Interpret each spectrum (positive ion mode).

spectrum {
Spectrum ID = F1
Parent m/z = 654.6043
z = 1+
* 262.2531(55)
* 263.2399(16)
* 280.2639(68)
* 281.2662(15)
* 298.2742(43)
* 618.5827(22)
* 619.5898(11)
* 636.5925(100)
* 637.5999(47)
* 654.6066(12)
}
Ion C40H80NO5+, likely [M+H]+ of C40H79NO5; structure open. Likely class: Sphingolipids. Retention time: 12.2 min.

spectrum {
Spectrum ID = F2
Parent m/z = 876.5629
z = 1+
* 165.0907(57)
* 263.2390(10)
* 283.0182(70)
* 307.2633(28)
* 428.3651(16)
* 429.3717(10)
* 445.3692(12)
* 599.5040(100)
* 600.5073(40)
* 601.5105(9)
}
Precursor ion composition C45H83NO13P+; no structure assigned. Retention time: 10.6 min.

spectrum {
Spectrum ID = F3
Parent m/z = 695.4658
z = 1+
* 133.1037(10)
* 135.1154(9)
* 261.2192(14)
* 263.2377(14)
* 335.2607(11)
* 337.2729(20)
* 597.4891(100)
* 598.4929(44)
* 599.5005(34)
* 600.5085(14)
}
Ion C39H68O8P+, likely [M+H]+ of C39H67O8P; structure open. Likely class: Glycerophospholipids. Retention time: 11.6 min.

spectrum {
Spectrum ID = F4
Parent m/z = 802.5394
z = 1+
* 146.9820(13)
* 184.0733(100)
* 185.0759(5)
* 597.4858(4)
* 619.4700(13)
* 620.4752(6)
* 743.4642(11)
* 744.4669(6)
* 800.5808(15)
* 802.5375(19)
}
Ion formula C44H78NNaO8P+; adduct and structure open. Likely class: Glycerophospholipids. Retention time: 10.7 min.

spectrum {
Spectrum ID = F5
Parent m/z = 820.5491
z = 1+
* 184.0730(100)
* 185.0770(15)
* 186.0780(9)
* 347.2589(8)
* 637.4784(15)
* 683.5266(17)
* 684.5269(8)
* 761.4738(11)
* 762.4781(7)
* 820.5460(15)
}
Ion formula C44H80NNaO9P+; adduct and structure open. Likely class: Glycerophospholipids. Retention time: 9.3 min.

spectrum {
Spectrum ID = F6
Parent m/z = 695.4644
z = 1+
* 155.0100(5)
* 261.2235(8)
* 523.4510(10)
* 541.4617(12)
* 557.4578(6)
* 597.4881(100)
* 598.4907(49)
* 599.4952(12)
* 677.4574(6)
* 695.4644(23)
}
Ion C39H68O8P+, likely [M+H]+ of C39H67O8P; structure open. Likely class: Glycerophospholipids. Retention time: 9.8 min.

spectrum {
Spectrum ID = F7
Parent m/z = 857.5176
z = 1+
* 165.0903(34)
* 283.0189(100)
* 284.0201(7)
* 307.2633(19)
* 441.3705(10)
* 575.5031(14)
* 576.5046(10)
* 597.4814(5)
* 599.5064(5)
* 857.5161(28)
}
Ion C43H79NaO13P+, likely [M+Na]+ of C43H79O13P; structure open. Likely class: Glycerophospholipids. Retention time: 11.3 min.

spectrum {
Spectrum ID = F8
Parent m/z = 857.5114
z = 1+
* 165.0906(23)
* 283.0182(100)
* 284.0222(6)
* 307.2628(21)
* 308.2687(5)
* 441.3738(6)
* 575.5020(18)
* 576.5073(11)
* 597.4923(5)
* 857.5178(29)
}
Ion C43H79NaO13P+, likely [M+Na]+ of C43H79O13P; structure open. Likely class: Glycerophospholipids. Retention time: 11.8 min.

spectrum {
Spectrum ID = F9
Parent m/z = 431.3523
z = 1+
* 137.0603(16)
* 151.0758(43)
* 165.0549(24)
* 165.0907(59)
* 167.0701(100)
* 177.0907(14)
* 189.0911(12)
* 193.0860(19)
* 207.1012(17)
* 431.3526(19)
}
Ion formula probably C28H47O3+. Retention time: 10.6 min.

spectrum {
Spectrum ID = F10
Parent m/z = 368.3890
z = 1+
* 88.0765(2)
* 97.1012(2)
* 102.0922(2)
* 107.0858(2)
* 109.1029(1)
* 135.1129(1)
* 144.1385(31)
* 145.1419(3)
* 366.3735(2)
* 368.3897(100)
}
Ion C24H50NO+, likely [M+H]+ of C24H49NO; structure open. Retention time: 10.3 min.
Candidates for C24H49NO [M+H]+, with the chance of each: 0.45 N-hexadecyloctanamide, CCCCCCCCCCCCCCCCNC(=O)CCCCCCC | 0.55 other

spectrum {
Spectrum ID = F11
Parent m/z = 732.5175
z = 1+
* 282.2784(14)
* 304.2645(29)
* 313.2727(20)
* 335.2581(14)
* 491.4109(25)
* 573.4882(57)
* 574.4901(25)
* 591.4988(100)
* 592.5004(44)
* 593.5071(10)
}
Ion C39H75NO9P+, likely [M+H]+ of C39H74NO9P; structure open. Likely class: Glycerophospholipids. Retention time: 10.0 min.

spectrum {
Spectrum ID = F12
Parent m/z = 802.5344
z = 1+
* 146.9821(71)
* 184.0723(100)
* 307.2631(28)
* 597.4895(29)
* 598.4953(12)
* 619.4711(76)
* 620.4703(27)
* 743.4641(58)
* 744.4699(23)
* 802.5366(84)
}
Ion formula C44H78NNaO8P+; adduct and structure open. Likely class: Glycerophospholipids. Retention time: 11.2 min.

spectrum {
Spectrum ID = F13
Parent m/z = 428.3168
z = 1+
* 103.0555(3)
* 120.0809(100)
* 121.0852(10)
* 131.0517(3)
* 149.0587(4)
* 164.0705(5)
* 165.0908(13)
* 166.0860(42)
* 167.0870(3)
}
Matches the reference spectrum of FA 18:2 amide of phenylalanine: C27H41NO3, ion [M+H]+. (N-acyl amide). Retention time: 8.6 min.

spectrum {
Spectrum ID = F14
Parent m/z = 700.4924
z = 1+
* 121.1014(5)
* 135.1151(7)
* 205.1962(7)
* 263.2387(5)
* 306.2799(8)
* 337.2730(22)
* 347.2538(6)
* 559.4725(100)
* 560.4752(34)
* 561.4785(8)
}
PE 33:3, C38H70NO8P, [M+H]+; phosphatidylethanolamine by its class-specific fragments. Retention time: 10.4 min.

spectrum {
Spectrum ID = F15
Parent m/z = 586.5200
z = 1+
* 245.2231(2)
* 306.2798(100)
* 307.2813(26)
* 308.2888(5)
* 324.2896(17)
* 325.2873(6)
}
Ion C38H68NO3+, likely [M+H]+ of C38H67NO3; structure open. Likely class: Fatty Acyls. Retention time: 11.4 min.
Candidates for C38H67NO3 [M+H]+, with the chance of each: 0.18 CCCCCC=CCC=CCCCCCCCC(=O)NCCOC(=O)CCCCCCCC=CCC=CCCCCC (in silico) | 0.04 CCCCCC=CCC=CCCCCCCCC(=O)N(CCO)C(=O)CCCCCCCC=CCC=CCCCCC | 0.78 other

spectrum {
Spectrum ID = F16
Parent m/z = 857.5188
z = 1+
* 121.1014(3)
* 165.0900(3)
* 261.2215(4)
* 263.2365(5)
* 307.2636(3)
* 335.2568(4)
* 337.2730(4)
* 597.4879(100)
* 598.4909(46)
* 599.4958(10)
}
Ion C45H78O13P+, likely [M+H]+ of C45H77O13P; structure open. Likely class: Glycerophospholipids. Retention time: 10.0 min.

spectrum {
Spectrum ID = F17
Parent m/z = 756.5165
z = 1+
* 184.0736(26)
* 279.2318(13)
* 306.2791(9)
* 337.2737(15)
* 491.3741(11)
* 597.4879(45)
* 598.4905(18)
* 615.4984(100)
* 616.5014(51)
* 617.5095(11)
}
Ion formula C41H75NO9P+; adduct and structure open. Likely class: Glycerophospholipids. Retention time: 9.7 min.

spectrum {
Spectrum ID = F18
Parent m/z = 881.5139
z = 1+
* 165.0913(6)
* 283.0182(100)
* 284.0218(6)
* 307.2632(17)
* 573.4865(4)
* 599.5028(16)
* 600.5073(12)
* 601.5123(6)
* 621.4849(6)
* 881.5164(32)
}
Ion C45H79NaO13P+, likely [M+Na]+ of C45H79O13P; structure open. Likely class: Glycerophospholipids. Retention time: 10.3 min.

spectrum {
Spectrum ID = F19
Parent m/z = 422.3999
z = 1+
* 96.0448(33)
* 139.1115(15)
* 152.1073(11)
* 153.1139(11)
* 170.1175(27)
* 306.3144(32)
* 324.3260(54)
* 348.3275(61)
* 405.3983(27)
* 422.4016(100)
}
Ion formula probably C27H52NO2+. Retention time: 10.4 min.

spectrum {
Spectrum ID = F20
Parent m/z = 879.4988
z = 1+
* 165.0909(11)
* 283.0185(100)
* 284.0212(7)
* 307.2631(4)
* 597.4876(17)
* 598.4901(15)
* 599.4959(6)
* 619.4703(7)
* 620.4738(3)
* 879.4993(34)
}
Lipid PI 36:5 (C45H77O13P, [M+Na]+); chains and positions are not fixed. Retention time: 10.1 min.

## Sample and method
Source given for the study: food metagenome
Mass spectrometer: maXis
Sample metadata: material: beverage; method: C18 reverse phase, positive ESI, maXis Impact HD; extract: ethanol-water
Title: GFOP - Food - Plate1-26;28
